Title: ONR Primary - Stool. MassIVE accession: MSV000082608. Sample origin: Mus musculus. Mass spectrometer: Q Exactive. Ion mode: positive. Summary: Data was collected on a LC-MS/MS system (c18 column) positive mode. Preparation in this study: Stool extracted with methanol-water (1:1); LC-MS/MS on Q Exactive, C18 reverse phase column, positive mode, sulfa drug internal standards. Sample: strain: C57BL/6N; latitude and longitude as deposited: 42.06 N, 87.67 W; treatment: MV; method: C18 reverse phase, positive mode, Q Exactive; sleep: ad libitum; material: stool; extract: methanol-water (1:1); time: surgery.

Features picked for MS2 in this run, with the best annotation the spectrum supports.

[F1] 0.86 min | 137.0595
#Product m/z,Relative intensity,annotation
56.9652,14,
67.0544,7,C5H7+
78.9499,12,
81.0336,7,C5H5O+
81.0699,13,C6H9+
91.0541,74,C7H7+
92.0573,8,
95.0486,6,C6H7O+
96.0443,25,
109.0644,24,C7H9O+
114.9705,63,
119.0489,23,C8H7O+
122.0359,9,C7H6O2+•
137.0595,100,C8H9O2+ precursor
-> The ion is C8H9O2+.

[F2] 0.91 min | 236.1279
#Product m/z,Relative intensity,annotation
56.0586,3,
88.0757,4,C4H10NO+
119.0730,19,C8H9N+•
120.0806,7,C8H10N+
137.0596,24,C8H9O2+
166.0862,20,C9H12NO2+
172.1110,5,C12H14N+
186.9161,5,
190.1222,100,C12H16NO+
236.1283,55,C13H18NO3+ precursor
-> Ion C13H18NO3+, likely [M+H]+ of C13H17NO3; structure open. Class: Carboxylic acids and derivatives.
Possible structures for C13H17NO3 [M+H]+ (probability): CC(=O)C(C)NC(Cc1ccccc1)C(=O)O (in silico): 19%; none of these: 81%

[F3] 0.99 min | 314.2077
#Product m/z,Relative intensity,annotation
52.9377,6,
70.0654,10,C4H8N+
72.0810,6,C4H10N+
84.0806,6,C5H10N+
86.0964,9,C5H12N+
103.1116,6,C6H15O+
110.0711,63,C5H8N3+
118.9073,6,
156.0771,11,C6H10N3O2+
175.0497,6,
267.1877,9,
268.2017,31,C14H26N3O2+
314.2065,100,C15H28N3O4+ precursor
-> The ion is C15H28N3O4+.

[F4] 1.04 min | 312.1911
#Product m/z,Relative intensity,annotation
69.0701,3,C5H9+
70.0653,3,C4H8N+
84.0807,10,C5H10N+
85.0286,10,C4H5O2+
95.0603,5,C5H7N2+
110.0711,36,C5H8N3+
136.0756,21,C8H10NO+
140.0702,11,C7H10NO2+
156.0770,13,C6H10N3O2+
165.0547,13,C9H9O3+
182.0807,8,C9H12NO3+
221.1645,4,C13H21N2O+
266.1856,60,C14H24N3O2+
312.1913,100,C15H26N3O4+ precursor
-> The ion is C15H26N3O4+. Class: Carboxylic acids and derivatives.

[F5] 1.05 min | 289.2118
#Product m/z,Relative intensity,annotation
60.0559,10,
70.0654,12,C4H8N+
81.0338,6,C5H5O+
84.0809,100,C5H10N+
85.0285,7,C4H5O2+
86.0962,8,C5H12N+
130.0861,47,C6H12NO2+
156.1119,6,
167.9419,6,
175.1187,38,
197.8667,6,
229.1910,52,C12H25N2O2+
265.3105,6,
289.2103,73,C14H29N2O4+ precursor
-> Ion C14H29N2O4+, likely [M+H]+ of C14H28N2O4; structure open. Class: Carboxylic acids and derivatives.

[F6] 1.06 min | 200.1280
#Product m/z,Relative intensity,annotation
56.0501,9,C3H6N+
69.0706,3,
72.0812,10,C4H10N+
74.0966,19,C4H12N+
86.0966,4,C5H12N+
100.0761,4,C5H10NO+
109.1014,10,C8H13+
140.0471,8,
141.0500,3,
154.1225,100,C9H16NO+
172.1331,34,C9H18NO2+
176.9802,4,
177.9560,3,
200.1282,11,C10H18NO3+ precursor
-> The ion is C10H18NO3+. Class: Carboxylic acids and derivatives.

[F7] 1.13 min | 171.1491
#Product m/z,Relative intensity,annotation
56.0499,21,C3H6N+
67.0544,6,C5H7+
72.0446,68,C3H6NO+
72.0810,28,C4H10N+
83.0856,20,C6H11+
89.0709,100,C3H9N2O+
89.9398,17,
107.9504,26,
109.1011,15,C8H13+
125.9610,20,
130.9662,40,
148.9769,84,
154.1223,55,C9H16NO+
171.1489,93,C9H19N2O+ precursor
-> Ion C9H19N2O+, likely [M+H]+ of C9H18N2O; structure open.
Possible structures for C9H18N2O [M+H]+ (probability): 3-Cyclohexyl-1,1-dimethylurea, CN(C)C(=O)NC1CCCCC1: 43%; none of these: 57%

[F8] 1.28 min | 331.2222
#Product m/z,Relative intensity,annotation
84.0808,100,C5H10N+
86.0967,6,C5H12N+
103.0911,3,
125.9564,3,
130.0862,85,C6H12NO2+
131.0894,4,
249.9696,3,
268.1901,27,C15H26NO3+
331.2224,54,C16H31N2O5+ precursor
-> Ion C16H31N2O5+, likely [M+H]+ of C16H30N2O5; structure open. Class: Carboxylic acids and derivatives.
Possible structures for C16H30N2O5 [M+H]+ (probability): NC(CCCCNC(=O)CCCCCCCCC(=O)O)C(=O)O (in silico): 12%; NCCCCC(NC(=O)CCCCCCCCC(=O)O)C(=O)O (in silico): 7%; none of these: 81%
